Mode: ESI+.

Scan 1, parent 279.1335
peak_list = [(70.0652, 249, "C4H8N+ pyrrolinium (proline/pyrrolidine immonium)"), (72.0810, 199, "C4H10N+"), (116.0705, 999, "C5H10NO2+ from *N1CCCC1C(=O)O"), (120.0808, 219, "C8H10N+ phenylalanine immonium"), (131.0576, 66), (136.0756, 900, "C8H10NO+ tyrosine immonium"), (190.1223, 217), (234.1128, 322, "C13H16NO3+ (CH3NO lost)"), (262.1075, 174, "C14H16NO4+ (NH3 lost)"), (279.1335, 157, "precursor")]
Result: Level 2: tyrosyl-proline | C14H18N2O4 | [M+H]+ | NC(Cc1ccc(O)cc1)C(=O)N1CCCC1C(=O)O. Compound class: Organic acids and derivatives / Carboxylic acids and derivatives. Elutes at 0.7 min.

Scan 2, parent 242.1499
peak_list = [(83.0605, 999, "C4H7N2+"), (84.0446, 327, "C4H6NO+"), (86.0964, 537, "C5H12N+"), (112.0366, 123), (132.1019, 220, "C6H14NO2+"), (196.1442, 279, "C10H18N3O+ (CH2O2 lost)"), (197.1281, 203, "C10H17N2O2+ (CH3NO lost)"), (224.0906, 112), (225.1589, 127), (242.1498, 719, "precursor")]
Result: The ion is C11H20N3O3+. Likely class: Carboxylic acids and derivatives. Elutes at 0.6 min.

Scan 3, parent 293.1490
peak_list = [(144.0807, 999, "C10H10N+"), (156.0806, 34), (177.9951, 22), (185.1075, 183, "C12H13N2+"), (246.1125, 73, "C14H16NO3+ (CH5NO lost)"), (257.1284, 22), (258.1121, 137, "C15H16NO3+ (H2O + NH3 lost)"), (262.8761, 22), (275.1379, 128, "C15H19N2O3+ (H2O lost)"), (293.1499, 73, "precursor")]
Result: Ion C15H21N2O4+, likely [M+H]+ of C15H20N2O4; structure open. Elutes at 1.6 min.
Chance of each structure for C15H20N2O4 [M+H]+: 2-[2-(1H-indol-3-yl)ethylamino]oxane-3,4,5-triol, OC1COC(NCCc2c[nH]c3ccccc23)C(O)C1O (8%); OCC(O)C(O)C(O)C1NCCc2c1[nH]c1ccccc21 (in silico) (8%); something else (84%)

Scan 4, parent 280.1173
peak_list = [(84.0808, 580, "C5H10N+"), (120.0807, 619, "C8H10N+"), (131.0577, 291), (132.0807, 347, "C9H10N+"), (156.0809, 206, "C11H10N+"), (198.0909, 214, "C13H12NO+ (CH6O4 lost)"), (216.1022, 218, "C13H14NO2+ (CH2O2 + H2O lost)"), (234.1122, 999, "C13H16NO3+ (CH2O2 lost)"), (262.1067, 686, "C14H16NO4+ (H2O lost)"), (280.1170, 375, "precursor")]
Result: The ion is C14H18NO5+. Likely class: Carboxylic acids and derivatives. Elutes at 0.5 min.
Chance of each structure for C14H19NO6 [M+H-H2O]+: O=C(O)C(Cc1ccccc1)NCC(=O)C(O)C(O)CO (27%); O=C(O)C(Cc1ccccc1)NCC1(O)OCC(O)C1O (11%); something else (62%)

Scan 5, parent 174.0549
peak_list = [(70.0656, 33), (105.0698, 37), (128.0489, 25), (128.1075, 20), (132.0444, 39), (132.0815, 22), (146.0600, 999, "C9H8NO+ (CO lost)"), (147.0633, 36), (151.9373, 21)]
Result: The ion is C10H8NO2+. Elutes at 2.3 min.

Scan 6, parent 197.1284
peak_list = [(84.0445, 999, "C4H6NO+"), (86.0965, 977, "C5H12N+"), (95.0604, 229, "C5H7N2+"), (96.0444, 67, "C5H6NO+"), (97.0759, 257, "C5H9N2+"), (120.0984, 59), (129.0659, 232, "C5H9N2O2+ (C5H8 lost)"), (138.0919, 88, "C8H12NO+ (C2H5NO lost)"), (152.1065, 79, "C9H14NO+ (CH3NO lost)"), (197.1280, 614, "precursor")]
Result: The ion is C10H17N2O2+. Likely class: Carboxylic acids and derivatives. Elutes at 0.7 min.

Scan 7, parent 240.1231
peak_list = [(55.0548, 73, "C4H7+"), (61.9107, 40), (71.9439, 34), (83.0489, 55, "C5H7O+"), (101.0595, 218, "C5H9O2+"), (107.8695, 41), (140.0706, 692, "C7H10NO2+"), (149.0710, 36), (240.1229, 999, "precursor")]
Result: The ion is C12H18NO4+. Elutes at 1.0 min.
Chance of each structure for C12H17NO4 [M+H]+: CCc1c(O)c(=O)ccn1CCCCC(=O)O (in silico) (17%); something else (83%)

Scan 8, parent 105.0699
peak_list = [(53.0391, 55, "C4H5+ (C4H4 lost)"), (58.0655, 12), (60.0812, 29), (79.0544, 232, "C6H7+ (C2H2 lost)"), (95.0491, 33), (103.0542, 176), (105.0698, 999, "precursor")]
Result: The ion is C8H9+. Elutes at 0.7 min.

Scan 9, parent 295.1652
peak_list = [(55.0547, 29, "C4H7+"), (83.0497, 23, "C5H7O+"), (84.0809, 27, "C5H10N+"), (86.0968, 47, "C5H12N+"), (101.0602, 98, "C5H9O2+"), (136.0760, 140, "C8H10NO+"), (157.0790, 26), (177.1030, 25, "C10H13N2O+"), (195.1131, 319, "C10H15N2O2+"), (295.1647, 999, "precursor")]
Result: The ion is C15H23N2O4+. Elutes at 2.1 min.

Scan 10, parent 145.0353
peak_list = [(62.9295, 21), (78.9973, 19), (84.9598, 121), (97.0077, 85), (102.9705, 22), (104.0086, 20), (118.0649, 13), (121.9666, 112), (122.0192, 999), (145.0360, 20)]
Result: Unknown. Elutes at 1.9 min.

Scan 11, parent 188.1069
peak_list = [(88.0216, 163), (100.0755, 43, "C5H10NO+ (C7H4 lost)"), (101.0598, 93), (118.0646, 44, "C8H8N+ (C4H6O lost)"), (143.0856, 45, "C11H11+ (CH3NO lost)"), (144.0811, 170, "C10H10N+ (C2H4O lost)"), (146.0964, 167, "C10H12N+ (C2H2O lost)"), (168.0800, 52), (170.0963, 463, "C12H12N+ (H2O lost)"), (188.1068, 999, "precursor")]
Result: The ion is C12H14NO+. Elutes at 1.4 min.

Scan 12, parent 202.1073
peak_list = [(72.0446, 150, "C3H6NO+"), (86.0964, 593, "C5H12N+"), (98.0237, 269, "C4H4NO2+"), (100.0389, 139, "C4H6NO2+"), (116.0340, 264, "C4H6NO3+ (C5H10O lost)"), (124.0756, 295, "C7H10NO+ (C2H6O3 lost)"), (142.0861, 329, "C7H12NO2+ (C2H4O2 lost)"), (173.1285, 157), (184.0965, 392, "C9H14NO3+ (H2O lost)"), (202.1073, 999, "precursor")]
Result: The ion is C9H16NO4+. Likely class: Organooxygen compounds. Elutes at 0.6 min.

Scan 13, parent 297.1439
peak_list = [(84.0809, 54, "C5H10N+"), (86.0964, 34, "C5H12N+"), (126.0547, 67, "C6H8NO2+"), (192.1018, 677, "C11H14NO2+"), (193.1057, 47), (194.1175, 82, "C11H16NO2+"), (210.1122, 134, "C11H16NO3+ (C3H5NO2 lost)"), (255.1333, 119, "C12H19N2O4+ (C2H2O lost)"), (279.1332, 40, "C14H19N2O4+ (H2O lost)"), (297.1439, 999, "precursor")]
Result: Ion C14H21N2O5+, likely [M+H]+ of C14H20N2O5; structure open. Likely class: Carboxylic acids and derivatives. Elutes at 0.5 min.
Chance of each structure for C14H20N2O5 [M+H]+: CC(=O)NC(CCCCn1cc(O)c(=O)cc1C)C(=O)O (in silico) (10%); CC(=O)NC(CCCCn1ccc(=O)c(O)c1C)C(=O)O (in silico) (5%); CC(=O)NC(CCCCNCC(=O)c1ccco1)C(=O)O (in silico) (3%); something else (82%)

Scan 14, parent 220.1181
peak_list = [(60.0448, 196), (72.0446, 117, "C3H6NO+"), (86.0965, 152, "C5H12N+"), (90.0549, 999, "C3H8NO2+"), (116.0342, 131, "C4H6NO3+ from *C(=O)NCCC(=O)O"), (124.0756, 110, "C7H10NO+ (C2H8O4 lost)"), (132.1017, 123), (184.0967, 250, "C9H14NO3+ (2 H2O lost)"), (202.1070, 277, "C9H16NO4+ (H2O lost)"), (220.1178, 269, "precursor")]
Result: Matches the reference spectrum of pantothenic acid. Formula C9H17NO5, ion [M+H]+, structure CC(C)(CO)C(O)C(=O)NCCC(=O)O. Belongs to Organic oxygen compounds > Organooxygen compounds. Elutes at 0.6 min.

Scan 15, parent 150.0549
peak_list = [(90.9030, 34), (95.0491, 17, "C6H7O+ (C2HNO lost)"), (107.0489, 8, "C7H7O+ (HNCO lost)"), (121.0281, 15, "C7H5O2+ (CH3N lost)"), (122.0600, 119, "C7H8NO+ (CO lost)"), (128.0190, 11), (131.9299, 13), (132.0443, 16, "C8H6NO+ (H2O lost)"), (133.0283, 33, "C8H5O2+ (NH3 lost)"), (150.0549, 999, "precursor")]
Result: The ion is C8H8NO2+. Elutes at 0.7 min.

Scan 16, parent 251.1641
peak_list = [(81.0701, 299, "C6H9+"), (95.0855, 297, "C7H11+"), (107.0857, 277, "C8H11+"), (109.0649, 348, "C7H9O+"), (173.1328, 176, "C13H17+ (C2H6O3 lost)"), (187.1479, 178, "C14H19+ (CH2O2 + H2O lost)"), (191.1433, 171, "C13H19O+ (C2H4O2 lost)"), (207.1382, 286, "C13H19O2+ (C2H4O lost)"), (233.1533, 334, "C15H21O2+ (H2O lost)"), (251.1633, 999, "precursor")]
Result: The ion is C15H23O3+. Elutes at 2.3 min.

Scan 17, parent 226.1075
peak_list = [(55.0547, 107, "C4H7+"), (82.0652, 69, "C5H8N+"), (83.0494, 40, "C5H7O+"), (100.0753, 18, "C5H10NO+"), (101.0597, 142, "C5H9O2+"), (126.0549, 335, "C6H8NO2+"), (127.0389, 31, "C6H7O3+ (C5H9NO lost)"), (166.0860, 24, "C9H12NO2+ (C2H4O2 lost)"), (208.0963, 63, "C11H14NO3+ (H2O lost)"), (226.1073, 999, "precursor")]
Result: Ion C11H16NO4+, likely [M+H]+ of C11H15NO4; structure open. Elutes at 0.7 min.
Chance of each structure for C11H15NO4 [M+H]+: 5-(3-hydroxy-2-methyl-4-oxo-1-pyridinyl)pentanoic acid, Cc1c(O)c(=O)ccn1CCCCC(=O)O (17%); Cc1cc(O)cc(=O)n1CCCCC(=O)O (in silico) (6%); something else (77%)

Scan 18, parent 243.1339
peak_list = [(83.0604, 202, "C4H7N2+"), (84.0444, 695, "C4H6NO+"), (84.0812, 73, "C5H10N+"), (86.0964, 999, "C5H12N+"), (129.0657, 94, "C5H9N2O2+"), (132.1018, 620, "C6H14NO2+"), (141.0663, 26), (156.0117, 28), (197.1282, 476, "C10H17N2O2+ (CH2O2 lost)"), (243.1319, 102, "precursor")]
Result: The ion is C11H19N2O4+. Likely class: Carboxylic acids and derivatives. Elutes at 0.6 min.

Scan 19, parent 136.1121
peak_list = [(76.9331, 13), (80.0496, 56, "C5H6N+ (C4H8 lost)"), (91.0542, 200, "C7H7+ (C2H7N lost)"), (108.0445, 90), (109.0649, 11), (110.0347, 17), (118.0653, 22), (119.0488, 111), (121.0884, 50, "C8H11N+•"), (136.1120, 999, "precursor")]
Result: The ion is C9H14N+. Elutes at 0.7 min.

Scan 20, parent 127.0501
peak_list = [(56.0499, 19, "C3H6N+ (C2HNO2 lost)"), (69.0337, 19), (82.0289, 19, "C4H4NO+ (CH3NO lost)"), (82.0653, 22), (84.0445, 113, "C4H6NO+ (HNCO lost)"), (84.0809, 29), (109.0286, 17), (109.0396, 70, "C5H5N2O+ (H2O lost)"), (110.0236, 306, "C5H4NO2+ (NH3 lost)"), (127.0501, 999, "precursor")]
Result: [M+H]+, C5H6N2O2, Cc1cnc(O)nc1O, Thymine [level 2]. Compound class: Organoheterocyclic compounds > Diazines. Elutes at 0.5 min.

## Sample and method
Species: Rattus
Mass spectrometer: Q Exactive
Preparation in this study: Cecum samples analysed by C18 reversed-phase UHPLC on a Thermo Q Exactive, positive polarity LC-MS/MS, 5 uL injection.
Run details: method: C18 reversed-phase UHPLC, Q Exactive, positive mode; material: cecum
Project: SEED - Rat Cecum
